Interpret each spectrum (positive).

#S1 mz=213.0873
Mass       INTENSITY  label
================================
89.0380    7
90.0459    17
118.0416   9
118.0645   48         C8H8N+
119.0723   100        C8H9N+•
120.0772   9
130.0642   45
131.0512   12
131.0703   20
132.0556   26
139.0717   8
148.0387   13         C8H6NO2+
148.0641   24
152.0703   12
159.0565   10
165.0655   99         C8H9N2O2+
166.0701   8
177.0638   8
ID: [M+H]+ of C9H12N2O4; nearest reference NC(CO)C(O)c1ccc([N+](=O)[O-])cc1, or a close isomer. Observed at 0.5 min.

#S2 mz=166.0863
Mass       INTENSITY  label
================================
77.0392    7
91.0543    6          C7H7+ benzyl/tropylium
93.0704    10         C7H9+
103.0532   85         C8H7+
104.0559   8
105.0434   6
118.0649   7          C8H8N+
120.0805   100        C8H10N+ phenylalanine immonium
121.0814   10
138.0551   6
ID: Putatively Phenylalanine (C9H11NO2, [M+H]+): NC(Cc1ccccc1)C(=O)O. Observed at 0.5 min.

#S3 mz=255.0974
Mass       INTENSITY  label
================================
104.0610   4
119.0723   37         C8H9N+•
130.0645   31         C9H8N+
131.0718   44         C9H9N+•
132.0564   14         C9H8O+•
148.0645   8
151.0665   5
160.0624   7
165.0654   100        C8H9N2O2+
166.0668   7
177.0652   10         C9H9N2O2+
195.0757   10         C9H11N2O3+
ID: Ion formula C11H15N2O5+; adduct and structure open. Likely class: Benzene and substituted derivatives. Estimated probability 1.00. Observed at 1.5 min.

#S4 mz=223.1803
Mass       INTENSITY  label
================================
67.0539    15         C5H7+
95.0488    59         C6H7O+
127.1217   8          C7H15N2+
129.1380   100        C7H17N2+
130.1415   7
ID: Ion C13H23N2O+, likely [M+H]+ of C13H22N2O; structure open. Estimated probability 0.97. Observed at 1.6 min.
Structure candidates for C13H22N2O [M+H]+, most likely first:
Nigragillin, CC=CC=CC(=O)N1CC(C)N(C)CC1C 28%
1-(2,4,6-trimethylpiperazin-1-yl)hexa-2,4-dien-1-one, CC=CC=CC(=O)N1C(C)CN(C)CC1C 10%
something else 62%

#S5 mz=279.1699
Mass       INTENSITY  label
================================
86.0957    5          C5H12N+
103.0550   8
120.0797   100        C8H10N+
121.0849   11
151.0402   6
161.0590   5          C10H9O2+
189.0543   61
190.0564   8
191.0693   19         C11H11O3+
217.0488   18
243.0649   5
261.0755   9
ID: Ion C15H23N2O3+, likely [M+H]+ of C15H22N2O3; structure open. Estimated probability 0.97. Observed at 2.7 min.
Structure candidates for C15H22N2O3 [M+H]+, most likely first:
H-Phe-Leu-OH, CC(C)CC(NC(=O)C(N)Cc1ccccc1)C(=O)O 14%
Phenylalanylisoleucine, CCC(C)C(NC(=O)C(N)Cc1ccccc1)C(=O)O 4%
something else 82%

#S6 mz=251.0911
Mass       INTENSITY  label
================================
121.0277   4          C7H5O2+
161.0585   26         C10H9O2+
167.0331   14         C8H7O4+
189.0543   15         C11H9O3+
207.0650   100        C11H11O4+
208.0678   10
233.0799   8          C13H13O4+
251.0910   7          C13H15O5+ (precursor)
ID: Ion C13H15O5+, likely [M+H]+ of C13H14O5; structure open. Estimated probability 0.99. Observed at 2.7 min.
Structure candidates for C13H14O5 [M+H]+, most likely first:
2-(2'-hydroxypropyl)-5-methyl-7,8-dihydroxy-chromone, Cc1cc(O)c(O)c2oc(CC(C)O)cc(=O)c12 24%
something else 76%

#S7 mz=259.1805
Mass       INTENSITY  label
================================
103.0533   45         C8H7+
129.1375   16         C7H17N2+
131.0488   100        C9H7O+
132.0517   10
ID: Ion C16H23N2O+, likely [M+H]+ of C16H22N2O; structure open. Estimated probability 0.99. Observed at 2.8 min.
Structure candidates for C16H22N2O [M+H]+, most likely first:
CC1CN(C(=O)C=Cc2ccccc2)C(C)CN1C 35%
something else 65%

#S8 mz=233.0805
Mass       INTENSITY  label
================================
144.0561   10         C10H8O+•
145.0642   27         C10H9O+
147.0434   16         C9H7O2+
159.0800   8          C11H11O+
161.0589   14         C10H9O2+
162.0665   12         C10H10O2+•
173.0586   9          C11H9O2+
174.0670   32         C11H10O2+•
175.0379   13         C10H7O3+
175.0730   8
177.0908   9          C11H13O2+
189.0544   8          C11H9O3+
190.0619   100        C11H10O3+•
191.0656   9
204.0775   13         C12H12O3+•
205.0856   36         C12H13O3+
231.0641   8
233.0810   30         C13H13O4+ (precursor)
ID: Ion formula C13H13O4+; adduct and structure open. Estimated probability 1.00. Observed at 2.8 min.

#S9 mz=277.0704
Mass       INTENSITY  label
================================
145.0643   22         C10H9O+
147.0436   9          C9H7O2+
159.0798   7          C11H11O+
161.0589   8          C10H9O2+
162.0671   12         C10H10O2+•
173.0596   9          C11H9O2+
174.0671   32         C11H10O2+•
175.0390   10         C10H7O3+
175.0744   19         C11H11O2+
177.0897   10         C11H13O2+
190.0619   100        C11H10O3+•
191.0657   12
201.0540   7          C12H9O3+
203.0696   12         C12H11O3+
204.0771   12         C12H12O3+•
205.0856   51         C12H13O3+
231.0644   18         C13H11O4+
233.0809   45         C13H13O4+
ID: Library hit: C1(C)CC(=O)C(=O)C12OC(=O)c1c(O)cc(OC)cc12; C14H12O6; [M+H]+. Observed at 2.8 min.

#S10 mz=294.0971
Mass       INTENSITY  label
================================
123.0810   12
145.0632   19
147.0780   7
174.0663   23         C11H10O2+•
175.0373   6
175.0775   8
177.0562   8
187.0749   9          C12H11O2+
190.0620   100        C11H10O3+•
201.0534   11         C12H9O3+
203.0708   13
204.0766   10
205.0855   68         C12H13O3+
217.0535   6
231.0636   20         C13H11O4+
232.0678   8
233.0806   99         C13H13O4+
234.0813   13
ID: Ion formula C14H16NO6+; adduct and structure open. Estimated probability 0.99. Observed at 2.8 min.

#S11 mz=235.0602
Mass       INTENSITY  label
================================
135.0804   9          C9H11O+
146.0709   4
151.0383   100        C8H7O3+
152.0421   6
161.0584   19         C10H9O2+
161.0944   4
162.0660   4
163.0730   4
174.0678   9
175.0737   6
190.0623   60         C11H10O3+•
191.0697   42         C11H11O3+
193.0488   19         C10H9O4+
217.0494   32         C12H9O4+
235.0600   90         C12H11O5+ (precursor)
ID: Ion C12H11O5+, likely [M+H]+ of C12H10O5; structure open. Estimated probability 0.99. Observed at 2.9 min.
Structure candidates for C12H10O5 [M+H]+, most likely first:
Cc1cc(O)cc2oc(CC(=O)O)cc(=O)c12 (in silico) 9%
2-(5-hydroxy-7-methyl-2-oxochromen-4-yl)acetic acid, Cc1cc(O)c2c(CC(=O)O)cc(=O)oc2c1 5%
COc1ccc2c(CC(=O)O)cc(=O)oc2c1 3%
something else 83%

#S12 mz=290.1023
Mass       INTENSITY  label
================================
136.0605   12         C4H10NO4+
161.0835   11         C10H11NO+•
183.0694   9
184.0524   9
199.0746   66         C13H11O2+
200.0777   12
227.0698   64         C14H11O3+
228.0696   10
229.0733   18
239.0587   11
244.0968   10         C14H14NO3+
254.0801   18         C15H12NO3+
255.0651   74         C15H11O4+
256.0643   11
257.0676   77         C14H11NO4+•
258.0707   10
272.0916   100        C15H14NO4+
273.0961   16
ID: Ion C15H16NO5+, likely [M+H]+ of C15H15NO5; structure open. Estimated probability 0.84. Observed at 2.9 min.

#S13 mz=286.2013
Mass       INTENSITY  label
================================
80.0495    10         C5H6N+
94.0642    11         C6H8N+
112.0752   19         C6H10NO+
122.0595   5          C7H8NO+
140.0699   100        C7H10NO2+
141.0730   8
158.0808   58         C7H12NO3+
ID: Ion formula C15H28NO4+; adduct and structure open. Estimated probability 0.98. Observed at 2.9 min.

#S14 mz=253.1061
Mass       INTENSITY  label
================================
121.0647   4          C8H9O+
125.0580   8
149.0586   6          C9H9O2+
151.0381   100        C8H7O3+
152.0411   11
191.0696   6          C11H11O3+
193.0486   18         C10H9O4+
ID: Ion C13H17O5+, likely [M+H]+ of C13H16O5; structure open. Estimated probability 0.95. Observed at 2.9 min.

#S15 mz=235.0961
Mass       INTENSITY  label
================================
128.0616   34         C10H8+•
129.0687   44         C10H9+
131.0487   23         C9H7O+
145.0643   19         C10H9O+
146.0712   21         C10H10O+•
157.0646   25         C11H9O+
158.0720   33         C11H10O+•
159.0437   21         C10H7O2+
159.0791   14         C11H11O+
161.0960   21         C11H13O+
174.0670   100        C11H10O2+•
175.0743   56         C11H11O2+
177.0541   20         C10H9O3+
185.0582   44         C12H9O2+
189.0906   31         C12H13O2+
191.0700   14         C11H11O3+
217.0501   20
217.0858   20         C13H13O3+
ID: Ion formula C13H15O4+; adduct and structure open. Estimated probability 1.00. Observed at 3.1 min.

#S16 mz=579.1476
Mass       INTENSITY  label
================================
257.0786   49
258.0822   8
283.0581   34         C16H11O5+
284.0613   6
301.0684   100        C16H13O6+
302.0713   16
303.0508   4
ID: Ion formula C28H28NaO12+; adduct and structure open. Estimated probability 0.97. Observed at 3.1 min.

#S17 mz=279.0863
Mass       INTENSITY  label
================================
128.0616   11         C10H8+•
129.0688   7          C10H9+
156.0563   10         C11H8O+•
159.0798   13         C11H11O+
171.0800   15         C12H11O+
174.0674   24         C11H10O2+•
175.0751   17         C11H11O2+
184.0510   13         C12H8O2+•
185.0585   9          C12H9O2+
187.0750   44         C12H11O2+
189.0908   19         C12H13O2+
199.0748   17         C13H11O2+
215.0699   43         C13H11O3+
217.0857   100        C13H13O3+
218.0890   10
219.0655   12
233.0805   14         C13H13O4+
243.0651   27         C14H11O4+
ID: Ion C14H15O6+, likely [M+H]+ of C14H14O6; structure open. Estimated probability 0.95. Observed at 3.1 min.

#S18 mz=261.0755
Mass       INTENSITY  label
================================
128.0609   37         C10H8+•
129.0678   16
144.0569   15         C10H8O+•
147.0784   13
157.0642   19         C11H9O+
159.0796   21         C11H11O+
171.0811   17
174.0685   33
184.0518   30         C12H8O2+•
185.0588   14         C12H9O2+
187.0748   79         C12H11O2+
189.0907   19         C12H13O2+
199.0750   32         C13H11O2+
215.0700   59         C13H11O3+
217.0855   100        C13H13O3+
218.0896   22
233.0822   33
243.0657   24
ID: Ion C14H13O5+, likely [M+H]+ of C14H12O5; structure open. Estimated probability 0.81. Observed at 3.1 min.

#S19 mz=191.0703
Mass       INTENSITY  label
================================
77.0372    1
79.0539    1          C6H7+
95.0484    2          C6H7O+
105.0440   2
107.0478   4          C7H7O+
115.0535   1          C9H7+
121.0648   2          C8H9O+
123.0430   1
125.0593   5          C7H9O2+
135.0804   2          C9H11O+
148.0518   2
151.0382   27         C8H7O3+
152.0422   2
163.0769   3
176.0465   7          C10H8O3+•
177.0505   1
189.0547   3
191.0700   100        C11H11O3+ (precursor)
ID: Ion formula C11H11O3+; adduct and structure open. Likely class: Benzopyrans. Estimated probability 1.00. Observed at 3.2 min.

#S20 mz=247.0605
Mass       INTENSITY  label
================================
115.0537   20         C9H7+
131.0488   15         C9H7O+
132.0552   29
135.0802   19
145.0647   29         C10H9O+
147.0797   19         C10H11O+
148.0501   15
151.0380   49         C8H7O3+
158.0362   12         C10H6O2+•
160.0512   20         C10H8O2+•
163.0744   29         C10H11O2+
173.0584   13         C11H9O2+
175.0750   85         C11H11O2+
177.0555   13
191.0697   100        C11H11O3+
192.0742   10
201.0546   34         C12H9O3+
219.0651   44         C12H11O4+
ID: Ion C13H11O5+, likely [M+H]+ of C13H10O5; structure open. Estimated probability 0.84. Observed at 3.2 min.

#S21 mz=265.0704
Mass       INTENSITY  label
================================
115.0535   10         C9H7+
132.0560   13         C9H8O+•
135.0798   12         C9H11O+
145.0634   19         C10H9O+
147.0798   15         C10H11O+
151.0381   38         C8H7O3+
160.0512   13         C10H8O2+•
163.0749   35         C10H11O2+
173.0593   11         C11H9O2+
175.0748   81         C11H11O2+
176.0461   10         C10H8O3+•
176.0780   11
177.0551   11
191.0698   100        C11H11O3+
192.0734   12
201.0540   35         C12H9O3+
203.0704   19         C12H11O3+
219.0649   61         C12H11O4+
ID: Ion C13H13O6+, likely [M+H]+ of C13H12O6; structure open. Estimated probability 0.87. Observed at 3.2 min.
Structure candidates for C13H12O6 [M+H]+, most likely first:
COc1cc(O)c2c(c1)C1OC(=O)CC1(C)OC2=O 25%
something else 75%

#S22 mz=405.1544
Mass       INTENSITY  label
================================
155.0852   39         C12H11+
157.0998   25         C12H13+
181.1011   54         C14H13+
183.1172   38
197.0966   46
199.1100   34         C14H15O+
209.0959   49         C15H13O+
211.1113   100        C15H15O+
213.0913   32
213.1265   37         C15H17O+
225.1282   44
227.1425   36         C16H19O+
241.1226   32
253.1221   85         C17H17O2+
255.1378   90         C17H19O2+
257.1169   42         C16H17O3+
283.1310   26         C18H19O3+
301.1451   37
ID: Ion C21H25O8+, likely [M+H]+ of C21H24O8; structure open. Estimated probability 0.92. Observed at 3.3 min.
Structure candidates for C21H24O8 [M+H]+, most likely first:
CC(=O)OC1C=CC23OC(=O)C1(C)C2C(C(=O)O)C12CC(=O)C(CO)(CCC13)C2 12%
something else 88%

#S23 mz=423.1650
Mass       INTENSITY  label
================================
155.0848   61         C12H11+
157.1001   34         C12H13+
169.1001   30         C13H13+
181.1006   27         C14H13+
183.1170   31         C14H15+
195.1165   29         C15H15+
197.0960   29         C14H13O+
199.1117   24         C14H15O+
201.0903   26         C13H13O2+
209.0946   35         C15H13O+
211.1110   100        C15H15O+
213.1270   43         C15H17O+
215.1057   26         C14H15O2+
225.1268   40         C16H17O+
241.1226   37
253.1217   46         C17H17O2+
255.1374   34         C17H19O2+
257.1168   33         C16H17O3+
ID: Ion C21H27O9+, likely [M+H]+ of C21H26O9; structure open. Estimated probability 0.96. Observed at 3.3 min.

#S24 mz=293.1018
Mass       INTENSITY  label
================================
169.0639   37         C12H9O+
183.0798   12         C13H11O+
186.0668   13         C12H10O2+•
187.0739   10         C12H11O2+
196.0508   10         C13H8O2+•
197.0594   32         C13H9O2+
198.0665   29         C13H10O2+•
201.0906   55         C13H13O2+
211.0747   49         C14H11O2+
213.0896   16         C14H13O2+
214.0618   22         C13H10O3+•
215.0685   11         C13H11O3+
225.0535   16         C14H9O3+
229.0856   67         C14H13O3+
239.0700   56         C15H11O3+
242.0560   14         C14H10O4+•
257.0804   100        C15H13O4+
258.0838   14
ID: Ion C15H17O6+, likely [M+H]+ of C15H16O6; structure open. Estimated probability 1.00. Observed at 3.4 min.
Structure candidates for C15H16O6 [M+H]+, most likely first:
Altenuene, COc1cc(O)c2c(c1)C1=CC(O)C(O)CC1(C)OC2=O 12%
something else 88%

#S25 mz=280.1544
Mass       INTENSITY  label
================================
138.0550   6          C7H8NO2+
146.0600   7          C9H8NO+
150.0546   10         C8H8NO2+
160.0762   4
164.0699   12         C9H10NO2+
178.0863   10         C10H12NO2+
192.1023   6
234.1489   100        C14H20NO2+
235.1525   14
262.1436   16         C15H20NO3+
ID: Level 4: C15H22NO4+. Observed at 3.5 min.

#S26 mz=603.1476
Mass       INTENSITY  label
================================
273.0759   19
295.0573   8          C15H12NaO5+
313.0680   100        C15H14NaO6+
314.0734   18
347.0419   4
365.0544   6
513.1118   6          C27H22NaO9+
541.1089   12
569.1041   12
587.1125   12         C29H24NaO12+
ID: Ion formula C30H28NaO12+; adduct and structure open. Estimated probability 0.94. Observed at 3.5 min.

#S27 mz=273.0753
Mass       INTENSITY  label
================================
128.0602   10
139.0538   7          C11H7+
184.0518   28         C12H8O2+•
185.0584   17         C12H9O2+
199.0754   100        C13H11O2+
200.0772   14
203.0665   9
212.0456   18         C13H8O3+•
213.0542   11         C13H9O3+
217.0858   9          C13H13O3+
227.0700   57         C14H11O3+
228.0713   10
230.0558   10         C13H10O4+•
245.0801   8          C14H13O4+
255.0649   60         C15H11O4+
256.0686   9
258.0514   10         C14H10O5+•
273.0756   15         C15H13O5+ (precursor)
ID: Ion formula C15H13O5+; adduct and structure open. Estimated probability 1.00. Co-elutes with S26, which gives this ion as a fragment: possibly formed in the source. Observed at 3.6 min.

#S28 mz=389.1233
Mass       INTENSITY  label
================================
232.0330   11
260.0301   10         C13H8O6+•
261.0396   9
275.0549   78         C14H11O6+
276.0580   13
283.0601   18         C16H11O5+
285.0415   12
286.0478   53
287.0531   18
289.0337   17         C14H9O7+
290.0418   57         C14H10O7+•
291.0466   8
301.1082   11
303.0504   29
304.0570   40         C15H12O7+•
305.0647   100        C15H13O7+
306.0699   19
329.1019   21         C18H17O6+
ID: Ion C20H21O8+, likely [M+H]+ of C20H20O8; structure open. Estimated probability 0.97. Observed at 3.6 min.
Structure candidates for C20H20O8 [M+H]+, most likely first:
COc1c(O)c2c3c(c(O)cc(C)c3c1O)C(=O)C(O)(C(C)(C)C(C)=O)C2=O 14%
Isomer of aurantionone, COc1c(O)c2c3c(c(C)cc(O)c3c1O)C(=O)C(O)(C(C)(C)C(C)=O)C2=O 14%
peniciherqueinone, COc1c(O)c2c3c(c1O)C(=O)C1(O)C(=C3C(C)=C(O)C2=O)OC(C)C1(C)C 4%
something else 68%

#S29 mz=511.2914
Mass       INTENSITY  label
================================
72.0813    6          C4H10N+
120.0802   100        C8H10N+
121.0820   7
181.0844   6          C10H13O3+
209.0762   8
219.1486   38         C13H19N2O+
220.1515   7
247.1441   16         C14H19N2O2+
248.1477   4
265.1535   27         C14H21N2O3+
266.1585   6
267.1474   14         C17H19N2O+
295.1458   7
311.0944   5
379.0803   5
433.2140   9
435.1951   7
493.2337   6
ID: Ion C28H39N4O5+, likely [M+H]+ of C28H38N4O5; structure open. Estimated probability 0.95. Observed at 3.7 min.
Structure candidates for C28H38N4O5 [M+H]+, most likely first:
CC(C)C(N)C(=O)NC(Cc1ccccc1)C(=O)NC(Cc1ccccc1)C(=O)NC(C(=O)O)C(C)C (in silico) 20%
Bilaid A, CC(C)C(NC(=O)C(N)Cc1ccccc1)C(=O)NC(C(=O)NC(Cc1ccccc1)C(=O)O)C(C)C 5%
something else 75%

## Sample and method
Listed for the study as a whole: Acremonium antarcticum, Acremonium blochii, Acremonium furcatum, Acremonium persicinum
Acquired on: impact HD
Preparation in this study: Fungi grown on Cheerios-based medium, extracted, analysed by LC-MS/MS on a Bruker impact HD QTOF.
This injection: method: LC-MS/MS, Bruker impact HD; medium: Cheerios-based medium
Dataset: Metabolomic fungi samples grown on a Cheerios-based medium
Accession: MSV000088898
